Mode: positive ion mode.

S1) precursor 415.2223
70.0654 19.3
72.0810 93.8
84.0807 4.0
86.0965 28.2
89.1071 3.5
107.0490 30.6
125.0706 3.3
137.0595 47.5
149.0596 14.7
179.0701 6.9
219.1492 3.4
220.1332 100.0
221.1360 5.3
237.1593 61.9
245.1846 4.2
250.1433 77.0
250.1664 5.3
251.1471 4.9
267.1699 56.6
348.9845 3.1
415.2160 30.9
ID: Likely formula C23H30N2O5 ([M+H]+, ion C23H31N2O5+). Confidence 1.00. Retention 3.3 min.
Chance of each structure for C23H30N2O5 [M+H]+: 0.21 COc1cc(CCC(=O)NCCCCNC(=O)CCc2ccc(O)cc2)ccc1O (in silico); 0.79 other

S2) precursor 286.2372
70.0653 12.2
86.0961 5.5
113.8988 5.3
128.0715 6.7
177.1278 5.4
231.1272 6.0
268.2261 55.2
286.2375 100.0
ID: Composition C16H32NO3+; not identified further. Confidence 0.92. Retention 3.4 min.

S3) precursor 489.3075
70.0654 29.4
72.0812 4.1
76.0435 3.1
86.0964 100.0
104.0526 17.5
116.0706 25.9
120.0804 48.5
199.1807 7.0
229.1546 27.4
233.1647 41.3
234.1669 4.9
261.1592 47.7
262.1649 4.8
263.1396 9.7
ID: Composition C26H41N4O5+; not identified further. Class: Polypeptides. Confidence 1.00. Retention 3.5 min.

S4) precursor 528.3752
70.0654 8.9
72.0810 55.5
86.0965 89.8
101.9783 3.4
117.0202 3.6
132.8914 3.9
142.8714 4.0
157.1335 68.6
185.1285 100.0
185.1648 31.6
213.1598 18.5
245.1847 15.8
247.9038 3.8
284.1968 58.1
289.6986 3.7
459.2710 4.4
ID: Likely formula C26H49N5O6 ([M+H]+, ion C26H50N5O6+). Confidence 0.99. Retention 3.6 min.

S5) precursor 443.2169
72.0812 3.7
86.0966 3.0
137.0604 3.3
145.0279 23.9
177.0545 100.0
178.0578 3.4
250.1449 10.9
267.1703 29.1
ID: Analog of Diferuloyl putrescine (COc1cc(C=CC(=O)NCCCCNC(=O)C=Cc2ccc(O)c(OC)c2)ccc1O); mass difference +2.0157, +H2. Formula C24H30N2O6, [M+H]+. Most simply two more hydrogens (a reduced form), position undetermined. The formula is firmer than the structure. Retention 3.6 min.

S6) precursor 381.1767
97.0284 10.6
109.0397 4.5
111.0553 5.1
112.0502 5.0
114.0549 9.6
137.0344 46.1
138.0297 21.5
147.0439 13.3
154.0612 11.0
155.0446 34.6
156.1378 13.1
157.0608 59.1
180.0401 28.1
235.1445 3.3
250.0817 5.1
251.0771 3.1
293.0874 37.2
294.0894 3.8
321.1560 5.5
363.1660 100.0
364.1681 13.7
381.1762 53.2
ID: Likely formula C17H24N4O6 ([M+H]+, ion C17H25N4O6+). Confidence 0.96. Retention 3.7 min.

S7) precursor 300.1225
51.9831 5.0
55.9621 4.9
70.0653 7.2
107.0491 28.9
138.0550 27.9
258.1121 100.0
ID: Likely formula C17H17NO4 ([M+H]+, ion C17H18NO4+). Confidence 0.88. Retention 3.7 min.
Chance of each structure for C17H17NO4 [M+H]+: 0.06 CC(=O)N1CC(c2ccc(O)cc2)Cc2c(O)cc(O)cc21 (in silico); 0.05 CC(=O)Nc1cc2c(cc1O)OCC(c1ccc(O)cc1)C2 (in silico); 0.89 other

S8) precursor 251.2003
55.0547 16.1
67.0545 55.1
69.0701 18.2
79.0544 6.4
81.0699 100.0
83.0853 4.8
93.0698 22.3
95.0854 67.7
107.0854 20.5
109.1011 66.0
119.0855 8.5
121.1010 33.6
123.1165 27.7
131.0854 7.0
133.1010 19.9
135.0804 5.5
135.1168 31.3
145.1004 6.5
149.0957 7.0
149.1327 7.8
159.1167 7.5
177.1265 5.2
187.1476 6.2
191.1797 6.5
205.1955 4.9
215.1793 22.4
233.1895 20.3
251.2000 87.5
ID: Composition C16H27O2+; not identified further. Confidence 1.00. Retention 3.8 min.

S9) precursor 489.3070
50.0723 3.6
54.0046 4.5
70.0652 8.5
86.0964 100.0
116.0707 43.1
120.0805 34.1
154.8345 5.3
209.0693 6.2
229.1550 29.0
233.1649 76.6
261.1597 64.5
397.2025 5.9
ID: Likely formula C26H40N4O5 ([M+H]+, ion C26H41N4O5+). Confidence 0.98. Retention 3.9 min.
Chance of each structure for C26H40N4O5 [M+H]+: 0.09 CCC(C)C(N)C(=O)NC(Cc1ccccc1)C(=O)NC(C(=O)N1CCCC1C(=O)O)C(C)CC (in silico); 0.03 CCC(C)C(N)C(=O)NC(Cc1ccccc1)C(=O)NC(CC(C)C)C(=O)N1CCCC1C(=O)O (in silico); 0.03 CCC(C)C(NC(=O)C(Cc1ccccc1)NC(=O)C(N)CC(C)C)C(=O)N1CCCC1C(=O)O (in silico); 0.85 other

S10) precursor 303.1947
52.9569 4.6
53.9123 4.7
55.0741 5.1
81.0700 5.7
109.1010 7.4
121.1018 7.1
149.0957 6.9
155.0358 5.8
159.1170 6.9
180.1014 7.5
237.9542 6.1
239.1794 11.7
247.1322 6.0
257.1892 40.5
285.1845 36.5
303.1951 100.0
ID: Composition C19H27O3+; not identified further. Confidence 0.99. Retention 3.9 min.

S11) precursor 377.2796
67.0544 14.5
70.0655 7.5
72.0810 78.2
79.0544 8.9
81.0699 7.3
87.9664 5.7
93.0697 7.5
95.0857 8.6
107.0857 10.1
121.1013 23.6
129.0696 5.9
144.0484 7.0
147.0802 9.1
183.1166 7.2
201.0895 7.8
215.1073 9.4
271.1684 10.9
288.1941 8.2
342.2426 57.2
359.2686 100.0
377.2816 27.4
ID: Likely formula C22H36N2O3 ([M+H]+, ion C22H37N2O3+). Confidence 0.91. Retention 4.3 min.

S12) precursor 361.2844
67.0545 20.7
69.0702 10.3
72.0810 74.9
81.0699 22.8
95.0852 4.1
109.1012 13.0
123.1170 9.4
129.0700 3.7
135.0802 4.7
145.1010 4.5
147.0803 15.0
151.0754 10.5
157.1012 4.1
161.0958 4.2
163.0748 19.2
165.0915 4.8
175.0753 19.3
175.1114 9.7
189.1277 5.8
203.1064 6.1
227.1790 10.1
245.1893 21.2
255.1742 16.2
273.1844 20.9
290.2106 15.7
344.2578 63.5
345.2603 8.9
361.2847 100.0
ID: Composition C22H37N2O2+; not identified further. Confidence 0.99. Retention 4.6 min.

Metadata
Species: Rattus
Acquired on: Q Exactive
Preparation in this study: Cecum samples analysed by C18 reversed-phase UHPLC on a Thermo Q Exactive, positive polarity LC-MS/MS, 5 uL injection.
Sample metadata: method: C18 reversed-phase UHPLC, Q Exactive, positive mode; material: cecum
Study: SEED - Rat Cecum
